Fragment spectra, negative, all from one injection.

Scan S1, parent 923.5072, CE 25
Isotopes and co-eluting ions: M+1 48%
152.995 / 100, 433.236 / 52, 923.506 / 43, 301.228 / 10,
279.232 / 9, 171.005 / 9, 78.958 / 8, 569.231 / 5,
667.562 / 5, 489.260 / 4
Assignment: [M-H]- of C45H82O15P2. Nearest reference: *OCC(O)COP(=O)(O)OCC(O)COP(=O)(O)OCC(O)CO* with * = 2 chains, 36:4 in total; the fit is partial. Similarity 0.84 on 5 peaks. Eluted at 4.7 min.
Fragment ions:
  152.995 = C3H6O5P-
  279.232 = C18H31O2-
  433.236 = C21H38O7P-
  923.506 = precursor

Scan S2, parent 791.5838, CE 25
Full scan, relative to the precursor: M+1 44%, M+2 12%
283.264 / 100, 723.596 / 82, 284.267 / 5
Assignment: Unassigned. Eluted at 4.6 min.

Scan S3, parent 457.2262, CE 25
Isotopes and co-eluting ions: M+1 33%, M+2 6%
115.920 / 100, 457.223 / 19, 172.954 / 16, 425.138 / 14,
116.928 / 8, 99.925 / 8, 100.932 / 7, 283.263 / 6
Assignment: Unknown. Eluted at 4.6 min.

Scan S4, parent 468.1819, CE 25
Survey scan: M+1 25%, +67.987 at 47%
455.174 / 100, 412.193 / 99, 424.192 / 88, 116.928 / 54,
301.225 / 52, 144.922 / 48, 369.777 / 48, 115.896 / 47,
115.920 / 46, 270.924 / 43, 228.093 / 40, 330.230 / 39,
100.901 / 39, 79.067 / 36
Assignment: Not annotated. Eluted at 4.7 min.

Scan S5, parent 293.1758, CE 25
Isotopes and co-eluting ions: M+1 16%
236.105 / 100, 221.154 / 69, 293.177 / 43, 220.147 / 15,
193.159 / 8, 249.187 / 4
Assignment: Composition C17H25O4-; not identified further. Confidence 1.00. Eluted at 4.6 min.
Fragment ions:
  193.159 = C13H21O-
  220.147 = C14H20O2-•
  221.154 = C14H21O2- (loss of C3H4O2)
  236.105 = C13H16O4-•
  249.187 = C16H25O2- (loss of CO2)
  293.177 = precursor

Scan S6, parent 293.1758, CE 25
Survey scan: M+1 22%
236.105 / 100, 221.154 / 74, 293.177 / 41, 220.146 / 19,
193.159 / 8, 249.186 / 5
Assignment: Composition C17H25O4-; not identified further. Confidence 1.00. Eluted at 4.8 min.
Fragment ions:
  193.159 = C13H21O-
  220.146 = C14H20O2-•
  221.154 = C14H21O2- (loss of C3H4O2)
  236.105 = C13H16O4-•
  249.186 = C16H25O2- (loss of CO2)
  293.177 = precursor

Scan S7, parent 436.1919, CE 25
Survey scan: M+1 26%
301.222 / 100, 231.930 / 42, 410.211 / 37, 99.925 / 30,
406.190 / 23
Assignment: Unknown. Eluted at 4.8 min.

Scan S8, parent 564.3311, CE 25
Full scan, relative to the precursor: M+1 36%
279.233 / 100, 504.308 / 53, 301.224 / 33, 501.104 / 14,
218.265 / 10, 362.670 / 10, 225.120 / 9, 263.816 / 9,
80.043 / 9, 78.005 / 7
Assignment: LPC 18:2, C26H50NO7P, [M+HCOO]-; lysophosphatidylcholine by its class-specific fragments. Double-bond position and branching are not determined. Eluted at 4.8 min.
Fragment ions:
  279.233 = C18H31O2-
  504.308 = C25H47NO7P- (loss of C2H4O2)

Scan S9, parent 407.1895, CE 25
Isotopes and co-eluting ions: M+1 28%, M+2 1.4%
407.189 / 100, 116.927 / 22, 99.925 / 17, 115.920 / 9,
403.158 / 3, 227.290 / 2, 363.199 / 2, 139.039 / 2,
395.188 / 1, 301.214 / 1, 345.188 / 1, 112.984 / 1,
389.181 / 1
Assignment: Unassigned. Eluted at 4.8 min.

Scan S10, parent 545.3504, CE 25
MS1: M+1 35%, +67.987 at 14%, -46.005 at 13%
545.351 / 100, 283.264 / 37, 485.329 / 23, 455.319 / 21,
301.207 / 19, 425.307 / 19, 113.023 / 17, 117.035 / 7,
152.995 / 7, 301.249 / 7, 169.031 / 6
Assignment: No confident match or formula. Eluted at 4.6 min.

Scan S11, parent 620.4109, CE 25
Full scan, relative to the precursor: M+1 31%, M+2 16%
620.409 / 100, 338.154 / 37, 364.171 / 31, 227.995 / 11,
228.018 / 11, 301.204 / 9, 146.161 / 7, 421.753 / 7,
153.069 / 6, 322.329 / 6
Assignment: No annotation. Eluted at 4.7 min.

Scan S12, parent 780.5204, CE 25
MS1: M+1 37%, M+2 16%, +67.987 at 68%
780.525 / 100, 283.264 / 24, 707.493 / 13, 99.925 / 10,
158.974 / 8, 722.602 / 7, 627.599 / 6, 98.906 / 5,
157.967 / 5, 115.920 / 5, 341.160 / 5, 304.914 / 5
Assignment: No confident match or formula. Eluted at 4.6 min.

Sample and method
Organism: Mus musculus
Mass spectrometer: Thermo Q Exactive Plus Orbitrap
Time: 3 h NAC
Material: liver
Genotype: wild type
Treatment: 24 h fasting then N-acetylcysteine
Method: negative mode, reversed phase C18
Sample: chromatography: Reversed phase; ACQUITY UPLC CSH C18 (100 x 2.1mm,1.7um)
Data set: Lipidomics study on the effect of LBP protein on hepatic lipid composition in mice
